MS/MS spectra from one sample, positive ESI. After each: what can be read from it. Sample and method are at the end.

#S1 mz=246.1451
70.065 22 C4H8N+
72.081 6 C4H10N+
84.081 9 C5H10N+
86.097 6 C5H12N+
88.076 4
103.087 12 C4H11N2O+
116.071 100 C5H10NO2+
117.074 6
118.086 5
129.103 4 C6H13N2O+
130.098 2 C5H12N3O+
132.077 4
141.103 3
148.061 2
169.097 4
186.088 3
187.108 21 C8H15N2O3+ (loss of C2H5NO)
200.140 3 C9H18N3O2+ (loss of CH2O2)
215.103 11
228.123 2
229.118 4
230.103 3
246.145 3 C10H20N3O4+ precursor
ID: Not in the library, but it fragments like H-thr-pro-oh (CC(O)C(N)C(=O)N1CCCC1C(=O)O) offset by +29.0265 = +CH3N. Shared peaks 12, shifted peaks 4. Formula C10H19N3O4, [M+H]+. The scaffold is a hypothesis. RT 0.3 min.

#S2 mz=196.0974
55.055 26 C4H7+
59.050 4 C3H7O+
83.049 10 C5H7O+
96.044 100 C5H6NO+
97.048 6
101.060 61 C5H9O2+ (loss of C5H5NO)
102.063 3
179.082 2
196.097 71 C10H14NO3+ precursor
ID: Ion formula C10H14NO3+; adduct and structure open. RT 0.3 min.
Structure candidates for C10H13NO3 [M+H]+, most likely first: 5-(4-oxo-1-pyridinyl)pentanoic acid, O=C(O)CCCCn1ccc(=O)cc1 14% | O=C([O-])CCCC[n+]1cccc(O)c1 (in silico) 3% | none of these 83%

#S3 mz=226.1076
55.055 17 C4H7+
59.050 3 C3H7O+
70.065 12 C4H8N+
82.065 2
83.049 8 C5H7O+
84.045 6 C4H6NO+
84.081 7 C5H10N+
87.044 7 C4H7O2+
96.044 3 C5H6NO+
101.060 55 C5H9O2+
102.063 3
108.045 25 C6H6NO+
110.060 3 C6H8NO+
111.044 4 C6H7O2+
112.087 3
116.071 11 C5H10NO2+
122.060 5 C7H8NO+
125.071 2
126.055 32 C6H8NO2+
127.058 3
127.087 6
138.055 2
140.035 3 C6H6NO3+ (loss of C5H10O)
140.071 3 C7H10NO2+ (loss of C4H6O2)
166.050 3 C8H8NO3+ (loss of C3H8O)
167.071 10 C9H11O3+ (loss of C2H5NO)
177.055 3 C10H9O3+ (loss of CH7NO)
181.097 4
182.082 2 C9H12NO3+ (loss of C2H4O)
184.061 3 C8H10NO4+ (loss of C3H6)
208.097 57 C11H14NO3+ (loss of H2O)
209.092 5
209.101 7
209.129 4
211.144 4
226.108 100 C11H16NO4+ precursor
ID: Likely formula C11H15NO4 ([M+H]+, ion C11H16NO4+). RT 0.4 min.

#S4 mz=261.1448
69.070 4
83.061 3
84.045 47 C4H6NO+
85.048 2
86.097 63 C5H12N+
87.100 4
96.044 3
102.055 10 C4H8NO2+
129.066 29 C5H9N2O2+
132.102 44 C6H14NO2+
133.106 3
143.118 8 C7H15N2O+
169.134 4
197.129 100 C10H17N2O2+ (loss of CH2O2 + H2O)
198.132 12
225.124 5 C11H17N2O3+ (loss of 2 H2O)
242.150 5
243.134 45 C11H19N2O4+ (loss of H2O)
244.138 5
ID: Likely formula C11H20N2O5 ([M+H]+, ion C11H21N2O5+). Likely class: Carboxylic acids and derivatives. RT 0.6 min.
Structure candidates for C11H20N2O5 [M+H]+, most likely first: glutamylisoleucine, CCC(C)C(NC(=O)C(N)CCC(=O)O)C(=O)O 43% | Glu-Leu, CC(C)CC(NC(=O)C(N)CCC(=O)O)C(=O)O 3% | gamma-Glu-Ile, CCC(C)C(NC(=O)CCC(N)C(=O)O)C(=O)O 3% | none of these 51%

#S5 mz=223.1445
55.055 7 C4H7+
58.066 4 C3H8N+
59.050 1 C3H7O+
60.081 2 C3H10N+
73.029 2 C3H5O2+
79.055 2 C6H7+
83.049 3 C5H7O+
87.044 6 C4H7O2+
93.070 6 C7H9+
101.060 17 C5H9O2+
107.049 5 C7H7O+
118.086 3 C5H12NO2+
119.049 2 C8H7O+
120.081 13 C8H10N+
121.065 5 C8H9O+
121.084 1
123.092 27 C7H11N2+
124.096 2
125.071 4 C6H9N2O+ (loss of C6H10O)
132.081 2 C9H10N+ (loss of C3H9NO2)
137.046 1
137.108 8 C8H13N2+ (loss of C4H6O2)
148.100 11 C9H12N2+•
149.108 1 C9H13N2+ (loss of C3H6O2)
155.975 1
161.071 1 C9H9N2O+ (loss of C3H10O)
163.123 14 C10H15N2+ (loss of C2H4O2)
165.055 8
178.087 3 C10H12NO2+ (loss of C2H7N)
178.123 3 C11H16NO+ (loss of CH3NO)
197.081 1
200.973 2
205.097 2
206.080 3
206.118 1
223.144 100 C12H19N2O2+ precursor
ID: Ion formula probably C12H19N2O2+. RT 0.6 min.

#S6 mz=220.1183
58.066 3
59.050 4 C3H7O+
60.045 6
67.055 2 C5H7+
69.070 4 C5H9+
72.045 9 C3H6NO+
73.029 3 C3H5O2+
85.065 8 C5H9O+
86.097 8 C5H12N+
87.044 4
90.055 100 C3H8NO2+
90.091 3
91.058 4
95.049 4 C6H7O+
95.061 2
98.024 9 C4H4NO2+
103.076 8 C5H11O2+
104.071 3
113.060 2 C6H9O2+
116.034 15 C4H6NO3+
119.049 5
124.076 14 C7H10NO+ (loss of C2H8O4)
132.102 6
136.062 2
142.087 6 C7H12NO2+ (loss of C2H6O3)
160.097 3 C7H14NO3+ (loss of C2H4O2)
166.087 2 C9H12NO2+ (loss of 3 H2O)
173.129 4
174.113 3 C8H16NO3+ (loss of CH2O2)
175.106 5
178.123 5
184.097 25 C9H14NO3+ (loss of 2 H2O)
185.082 2
185.101 3
202.108 36 C9H16NO4+ (loss of H2O)
220.118 39 C9H18NO5+ precursor
ID: pantothenic acid, C9H17NO5, [M+H]+, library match (level 2). SMILES CC(C)(CO)C(O)C(=O)NCCC(=O)O. RT 0.7 min.

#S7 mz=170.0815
69.034 6 C4H5O+
69.070 2
70.066 29 C4H8N+
71.050 3 C4H7O+ (loss of C4H5NO2)
79.054 4 C6H7+ (loss of C2H5NO3)
81.070 6 C6H9+ (loss of C2H3NO3)
83.049 2
86.097 7 C5H12N+ (loss of C3O3)
88.953 3
89.071 3
93.070 3
95.049 6 C6H7O+ (loss of C2H5NO2)
96.081 15 C6H10N+ (loss of C2H2O3)
97.065 3
100.112 10
106.065 4 C7H8N+ (loss of CH2O2 + H2O)
107.086 3
109.065 7 C7H9O+ (loss of CH3NO2)
110.060 4 C6H8NO+ (loss of C2H4O2)
111.044 5 C6H7O2+ (loss of C2H5NO)
111.081 7 C7H11O+ (loss of CHNO2)
113.060 6 C6H9O2+ (loss of C2H3NO)
114.092 11 C6H12NO+ (loss of C2O2)
123.081 4
124.076 81 C7H10NO+ (loss of CH2O2)
125.060 4 C7H9O2+ (loss of CH3NO)
125.079 6
125.096 3
129.103 11
142.087 27 C7H12NO2+ (loss of CO)
143.118 2
148.978 3
151.087 2
152.071 22 C8H10NO2+ (loss of H2O)
153.091 6
170.082 100 C8H12NO3+ precursor
ID: Ion formula C8H12NO3+; adduct and structure open. RT 0.7 min.

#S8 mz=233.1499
56.050 6 C3H6N+
69.070 4 C5H9+
70.066 6 C4H8N+
72.081 8 C4H10N+
74.060 90 C3H8NO+
85.065 6 C5H9O+
86.024 15 C3H4NO2+
86.060 5 C4H8NO+
86.097 100 C5H12N+
87.100 67
99.044 14 C5H7O2+
100.076 24 C5H10NO+
101.060 5 C5H9O2+
101.071 4 C4H9N2O+
102.055 5 C4H8NO2+
132.030 39 C4H6NO4+
132.102 27 C6H14NO2+
135.081 5 C9H11O+ (loss of CH10N2O3)
146.027 8
153.091 9 C9H13O2+ (loss of CH8N2O2)
156.102 8 C8H14NO2+ (loss of C2H7NO2)
163.076 5
181.086 17
186.113 7 C9H16NO3+ (loss of CH5NO)
187.145 16 C9H19N2O2+ (loss of CH2O2)
192.033 6
192.124 6 C8H18NO4+ (loss of C2H3N)
197.081 5
199.097 21
214.087 6
214.108 4
215.090 6
215.139 4 C10H19N2O3+ (loss of H2O)
216.123 14 C10H18NO4+ (loss of NH3)
216.160 4
233.149 13 C10H21N2O4+ precursor
ID: Likely formula C10H20N2O4 ([M+H]+, ion C10H21N2O4+). Likely class: Carboxylic acids and derivatives. RT 0.7 min.
Structure candidates for C10H20N2O4 [M+H]+, most likely first: Thr-Ile, CCC(C)C(NC(=O)C(N)C(C)O)C(=O)O 7% | Threonylleucine, CC(C)CC(NC(=O)C(N)C(C)O)C(=O)O 5% | none of these 88%

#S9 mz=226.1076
55.055 5 C4H7+
59.050 1
70.065 1
82.065 6 C5H8N+
83.049 1 C5H7O+
84.045 1 C4H6NO+
100.076 2 C5H10NO+
101.060 7 C5H9O2+
116.071 1 C5H10NO2+
126.055 18 C6H8NO2+
127.039 4 C6H7O3+ (loss of C5H9NO)
127.059 1
138.092 1 C8H12NO+ (loss of C3H4O3)
163.039 1
163.123 1
166.086 3 C9H12NO2+ (loss of C2H4O2)
190.087 1
191.071 1
207.113 1
208.097 8 C11H14NO3+ (loss of H2O)
209.101 1
209.129 2
226.108 100 C11H16NO4+ precursor
ID: Likely formula C11H15NO4 ([M+H]+, ion C11H16NO4+). RT 0.8 min.

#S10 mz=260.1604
72.081 10 C4H10N+
81.034 21 C5H5O+
83.061 6 C4H7N2+
84.045 15 C4H6NO+
86.097 95 C5H12N+
87.100 7
98.060 6 C5H8NO+
99.044 9 C5H7O2+
100.076 22 C5H10NO+
101.060 41 C5H9O2+
101.071 100 C4H9N2O+
121.065 14 C8H9O+
123.081 8 C8H11O+
127.076 8 C7H11O2+
128.071 11 C6H10NO2+
129.066 54 C5H9N2O2+
132.102 99 C6H14NO2+
133.105 9
139.040 8 C7H7O3+
151.076 8 C9H11O2+
152.107 18 C9H14NO+
179.108 6
180.102 13 C10H14NO2+ (loss of CH8N2O2)
183.113 13 C9H15N2O2+ (loss of C2H7NO2)
196.097 18 C10H14NO3+ (loss of CH8N2O)
197.129 27 C10H17N2O2+ (loss of CH5NO2)
198.113 40 C10H16NO3+ (loss of CH6N2O)
214.108 14 C10H16NO4+ (loss of CH6N2)
216.123 27 C10H18NO4+ (loss of CH4N2)
233.092 19
242.103 10
242.139 11
242.150 24 C11H20N3O3+ (loss of H2O)
243.123 21
243.134 19 C11H19N2O4+ (loss of NH3)
244.118 7
ID: Likely formula C11H21N3O4 ([M+H]+, ion C11H22N3O4+). Likely class: Carboxylic acids and derivatives. RT 0.8 min.

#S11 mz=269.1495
55.055 5 C4H7+
60.056 2
70.065 4 C4H8N+
83.049 2
84.081 1
86.097 2
87.044 3 C4H7O2+
89.060 3 C4H9O2+
98.060 3 C5H8NO+
101.060 4 C5H9O2+
103.039 8 C4H7O3+
122.097 2 C8H12N+
126.128 2 C8H16N+
133.086 2 C6H13O3+
135.117 10 C10H15+
140.071 2
150.055 4 C8H8NO2+
151.087 12 C8H11N2O+
152.071 2 C8H10NO2+
152.082 6
153.128 2 C10H17O+
154.086 2
166.123 1
169.097 7 C8H13N2O2+
183.150 11 C10H19N2O+ (loss of C3H2O3)
193.134 2 C11H17N2O+ (loss of C2H4O3)
210.160 2
211.145 42 C11H19N2O2+ (loss of C2H2O2)
212.148 2
235.118 9
251.089 2
251.139 13 C13H19N2O3+ (loss of H2O)
252.134 2
253.154 1
253.166 7
269.150 100 C13H21N2O4+ precursor
ID: Ion formula probably C13H21N2O4+. RT 0.9 min.

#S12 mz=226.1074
55.055 13 C4H7+
59.050 2 C3H7O+
75.027 2
83.049 4 C5H7O+
90.977 3
101.060 20 C5H9O2+
102.063 1
125.060 2 C7H9O2+
126.055 55 C6H8NO2+
127.059 4
153.055 14 C8H9O3+ (loss of C3H7NO)
155.071 1
167.070 2
169.050 6 C8H9O4+ (loss of C3H7N)
170.058 2
195.066 1
207.113 1
208.097 2
209.129 1
210.040 3
226.108 100 C11H16NO4+ precursor
ID: Likely formula C11H15NO4 ([M+H]+, ion C11H16NO4+). RT 1.0 min.
Structure candidates for C11H15NO4 [M+H]+, most likely first: 5-(3-hydroxy-2-methyl-4-oxo-1-pyridinyl)pentanoic acid, Cc1c(O)c(=O)ccn1CCCCC(=O)O 25% | Cc1cc(O)cc(=O)n1CCCCC(=O)O (in silico) 4% | none of these 71%

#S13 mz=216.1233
58.066 8 C3H8N+
69.070 12 C5H9+
72.081 12 C4H10N+
83.049 8 C5H7O+
84.045 30 C4H6NO+
85.065 11 C5H9O+
86.060 14 C4H8NO+
93.070 11 C7H9+
95.049 8 C6H7O+
96.044 14 C5H6NO+
97.065 7 C6H9O+
99.044 12 C5H7O2+
100.076 9 C5H10NO+
107.086 7 C8H11+
109.065 13 C7H9O+
111.081 15 C7H11O+
112.076 10 C6H10NO+
113.060 9 C6H9O2+
114.055 45 C5H8NO2+
121.065 57 C8H9O+ (loss of C2H9NO3)
123.081 8 C8H11O+ (loss of C2H7NO3)
125.097 9 C8H13O+ (loss of C2H5NO3)
130.050 23 C5H8NO3+ (loss of C5H10O)
135.081 10 C9H11O+ (loss of CH7NO3)
138.092 19 C8H12NO+ (loss of C2H6O3)
139.076 8 C8H11O2+ (loss of C2H7NO2)
142.050 55 C6H8NO3+ (loss of C4H10O)
152.107 10 C9H14NO+ (loss of CH2O2 + H2O)
156.066 9 C7H10NO3+ (loss of C3H8O)
170.081 9 C8H12NO3+ (loss of C2H6O)
170.154 24
181.086 13 C10H13O3+ (loss of H2O + NH3)
198.077 7
198.113 100 C10H16NO3+ (loss of H2O)
199.117 9
216.123 35 C10H18NO4+ precursor
ID: Likely formula C10H17NO4 ([M+H]+, ion C10H18NO4+). RT 1.0 min.
Structure candidates for C10H17NO4 [M+H]+, most likely first: CC(C)(O)CCN1C(=O)CCC1C(=O)O 42% | none of these 58%

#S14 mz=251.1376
57.034 2 C3H5O+
70.065 5 C4H8N+
71.049 3 C4H7O+
75.928 2
91.892 3
93.070 2 C7H9+
97.065 4 C6H9O+
100.075 2 C5H10NO+
101.060 7 C5H9O2+
111.044 3 C6H7O2+
123.081 3 C8H11O+
125.096 4 C8H13O+
137.046 12
138.053 38 C5H9NNaO2+
139.077 3
146.097 3 C10H12N+
152.107 6 C9H14NO+ (loss of C2H6NNaO2)
154.084 21 C6H13NNaO2+ (loss of C5H7NO)
175.112 2
192.102 6 C11H14NO2+ (loss of H6NNaO)
205.059 4
206.118 5
229.056 3
233.128 4
234.077 3
234.113 4
235.107 2
251.138 100 C11H20N2NaO3+ precursor
ID: Likely formula C11H20N2O3 ([M+Na]+, ion C11H20N2NaO3+). Likely class: Carboxylic acids and derivatives. This ion alone may not settle the call. RT 1.0 min.

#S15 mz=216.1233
55.055 5 C4H7+
67.055 5 C5H7+
71.049 7 C4H7O+
72.081 5 C4H10N+
82.065 6 C5H8N+
85.065 8 C5H9O+
86.060 5 C4H8NO+
86.097 47 C5H12N+
93.070 6 C7H9+
95.049 11 C6H7O+
98.060 5 C5H8NO+
99.044 23 C5H7O2+
100.076 30 C5H10NO+
101.060 5 C5H9O2+
104.071 6 C4H10NO2+
112.076 5 C6H10NO+
113.060 33 C6H9O2+
118.086 6 C5H12NO2+ (loss of C5H6O2)
123.081 4 C8H11O+ (loss of C2H7NO3)
125.096 4 C8H13O+ (loss of C2H5NO3)
135.081 4 C9H11O+ (loss of CH7NO3)
152.107 100 C9H14NO+ (loss of CH2O2 + H2O)
153.091 8 C9H13O2+ (loss of CH5NO2)
153.111 9
155.071 5 C8H11O3+ (loss of C2H7NO)
156.102 11 C8H14NO2+ (loss of C2H4O2)
172.097 5 C8H14NO3+ (loss of C2H4O)
175.035 5
180.102 65 C10H14NO2+ (loss of 2 H2O)
181.086 8 C10H13O3+ (loss of H2O + NH3)
181.122 5
183.102 5
198.113 24 C10H16NO3+ (loss of H2O)
198.149 5
200.129 4
216.123 13 C10H18NO4+ precursor
ID: Ion formula C10H18NO4+; adduct and structure open. RT 1.2 min.

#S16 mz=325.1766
55.055 9 C4H7+
56.907 3
62.018 3
70.066 12 C4H8N+
101.060 20 C5H9O2+
112.076 4 C6H10NO+
125.071 22 C6H9N2O+
125.115 3
129.159 4
156.077 7
175.035 30 C5H7N2O5+
225.124 56 C11H17N2O3+
226.128 9
273.114 4
281.188 4 C15H25N2O3+ (loss of CO2)
307.168 4
325.177 100 C16H25N2O5+ precursor
ID: Ion formula probably C16H25N2O5+. This ion alone may not settle the call. RT 1.2 min.

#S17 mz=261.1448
84.045 34 C4H6NO+
86.060 3 C4H8NO+
86.097 100 C5H12N+
87.100 6
130.050 17 C5H8NO3+
132.102 78 C6H14NO2+
133.105 4
142.050 3 C6H8NO3+
169.086 2 C9H13O3+ (loss of C2H8N2O2)
197.129 2
198.113 16 C10H16NO3+ (loss of CH5NO2)
202.144 3
244.118 14 C11H18NO5+ (loss of NH3)
245.122 2
261.145 16 C11H21N2O5+ precursor
ID: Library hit: gamma-Glutamylleucine; C11H20N2O5; [M+H]+; CC(C)CC(N=C(O)CCC(N)C(=O)O)C(=O)O. A positional isomer or stereoisomer could give the same spectrum. RT 1.2 min.

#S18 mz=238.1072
55.055 3
59.050 3
67.055 3
73.029 4
80.050 3
83.049 4
87.044 6 C4H7O2+
89.060 22 C4H9O2+
101.060 5 C5H9O2+
105.034 5 C7H5O+
109.065 3
110.060 6 C6H8NO+
115.039 3
120.081 5 C8H10N+
123.044 3
133.086 8 C6H13O3+
136.113 4
137.108 8
146.097 19 C10H12N+ (loss of C2H4O4)
153.041 3
163.075 7 C10H11O2+ (loss of C2H5NO2)
164.107 22 C10H14NO+ (loss of C2H2O3)
165.111 3
174.092 7 C11H12NO+ (loss of CH2O2 + H2O)
176.107 7 C11H14NO+ (loss of CH2O3)
178.087 3
192.102 100 C11H14NO2+ (loss of CH2O2)
193.050 3
193.106 11
194.119 3
196.145 3
210.113 16 C11H16NO3+ (loss of CO)
211.116 3
220.098 4
221.129 6
238.106 21 C12H16NO4+ precursor
ID: Likely formula C12H15NO4 ([M+H]+, ion C12H16NO4+). RT 1.3 min.
Structure candidates for C12H15NO4 [M+H]+, most likely first: CC1OC(=O)Cn2c(C=O)ccc2C(O)C1C 5% | Cc1ccc(C=O)n1CCCCC(=O)C(=O)O (in silico) 5% | CC1OC(=O)C(n2c(C=O)ccc2CO)C1C 4% | none of these 86%

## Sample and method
Species: Homo sapiens
MS platform: Q Exactive
Study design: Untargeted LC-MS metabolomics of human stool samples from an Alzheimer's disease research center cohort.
Material: stool
Project: U19 Stanford ADRC Samples
